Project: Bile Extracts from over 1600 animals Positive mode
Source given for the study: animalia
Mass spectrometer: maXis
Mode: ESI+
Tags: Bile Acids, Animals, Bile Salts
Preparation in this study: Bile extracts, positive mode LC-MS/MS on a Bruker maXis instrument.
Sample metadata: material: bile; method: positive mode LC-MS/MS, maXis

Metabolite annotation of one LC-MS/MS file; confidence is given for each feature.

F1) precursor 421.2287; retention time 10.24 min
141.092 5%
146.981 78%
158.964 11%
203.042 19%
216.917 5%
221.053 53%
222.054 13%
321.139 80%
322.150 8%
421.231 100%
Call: Composition C18H39NaO7P+; not identified further. Likely class: Organic phosphoric acids and derivatives.
Peaks:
- 141.092 C8H13O2+
- 146.981 C2H5NaO4P+
- 203.042 C6H13NaO4P+
- 221.053 C6H15NaO5P+
- 321.139 C12H27NaO6P+
- 421.231 C18H39NaO7P+ precursor

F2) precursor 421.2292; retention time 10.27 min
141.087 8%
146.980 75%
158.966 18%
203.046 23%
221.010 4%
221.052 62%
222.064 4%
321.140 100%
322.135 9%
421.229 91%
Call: Composition C18H39NaO7P+; not identified further. Likely class: Organic phosphoric acids and derivatives.
Peaks:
- 141.087 C6H14NaO2+
- 146.980 C2H5NaO4P+
- 321.140 C12H27NaO6P+
- 421.229 C18H39NaO7P+ precursor

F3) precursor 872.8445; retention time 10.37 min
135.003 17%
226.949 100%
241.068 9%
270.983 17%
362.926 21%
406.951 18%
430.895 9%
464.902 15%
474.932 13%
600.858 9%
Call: Unassigned.

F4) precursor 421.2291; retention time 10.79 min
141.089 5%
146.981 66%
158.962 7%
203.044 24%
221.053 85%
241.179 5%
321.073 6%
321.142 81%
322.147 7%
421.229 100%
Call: Composition C18H39NaO7P+; not identified further.
Peaks:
- 146.981 C2H5NaO4P+
- 321.142 C12H27NaO6P+
- 421.229 C18H39NaO7P+ precursor

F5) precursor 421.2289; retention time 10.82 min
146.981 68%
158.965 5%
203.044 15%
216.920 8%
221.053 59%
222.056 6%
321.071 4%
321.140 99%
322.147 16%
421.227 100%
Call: Composition C18H39NaO7P+; not identified further. Likely class: Organic phosphoric acids and derivatives.
Peaks:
- 146.981 C2H5NaO4P+
- 221.053 C6H15NaO5P+
- 321.140 C12H27NaO6P+
- 421.227 C18H39NaO7P+ precursor

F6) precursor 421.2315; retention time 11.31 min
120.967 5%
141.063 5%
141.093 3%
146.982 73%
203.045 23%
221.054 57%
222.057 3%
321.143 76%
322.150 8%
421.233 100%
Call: Likely formula C18H39O7P ([M+Na]+, ion C18H39NaO7P+). Likely class: Organic phosphoric acids and derivatives.
Peaks:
- 120.967 C2H2O4P+
- 321.143 C12H27NaO6P+
- 421.233 C18H39NaO7P+ precursor
Ranked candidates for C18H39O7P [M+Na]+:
- Tri(butoxyethyl)phosphate, CCCCOCCOP(=O)(OCCOCCCC)OCCOCCCC 0.17
- other 0.83

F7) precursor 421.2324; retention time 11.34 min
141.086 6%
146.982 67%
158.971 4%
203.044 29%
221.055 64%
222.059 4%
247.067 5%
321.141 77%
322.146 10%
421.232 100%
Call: Likely formula C18H39O7P ([M+Na]+, ion C18H39NaO7P+). Likely class: Organic phosphoric acids and derivatives.
Peaks:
- 141.086 C6H14NaO2+
- 247.067 C8H17NaO5P+
- 321.141 C12H27NaO6P+
- 421.232 C18H39NaO7P+ precursor
Ranked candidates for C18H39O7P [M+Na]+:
- Tri(butoxyethyl)phosphate, CCCCOCCOP(=O)(OCCOCCCC)OCCOCCCC 0.17
- other 0.83

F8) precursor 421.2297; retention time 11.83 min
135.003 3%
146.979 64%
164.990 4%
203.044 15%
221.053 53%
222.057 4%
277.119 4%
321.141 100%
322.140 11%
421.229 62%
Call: Likely formula C18H39O7P ([M+Na]+, ion C18H39NaO7P+). Likely class: Organic phosphoric acids and derivatives.
Peaks:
- 146.979 C2H5NaO4P+
- 221.053 C6H15NaO5P+
- 321.141 C12H27NaO6P+
- 421.229 C18H39NaO7P+ precursor
Ranked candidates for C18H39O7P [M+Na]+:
- Tri(butoxyethyl)phosphate, CCCCOCCOP(=O)(OCCOCCCC)OCCOCCCC 0.17
- other 0.83

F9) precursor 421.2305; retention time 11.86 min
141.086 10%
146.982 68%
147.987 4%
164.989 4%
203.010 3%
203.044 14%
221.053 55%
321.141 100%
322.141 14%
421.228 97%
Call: Likely formula C18H39O7P ([M+Na]+, ion C18H39NaO7P+). Likely class: Organic phosphoric acids and derivatives.
Peaks:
- 141.086 C6H14NaO2+
- 321.141 C12H27NaO6P+
- 421.228 C18H39NaO7P+ precursor
Ranked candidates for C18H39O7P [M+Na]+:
- Tri(butoxyethyl)phosphate, CCCCOCCOP(=O)(OCCOCCCC)OCCOCCCC 0.17
- other 0.83
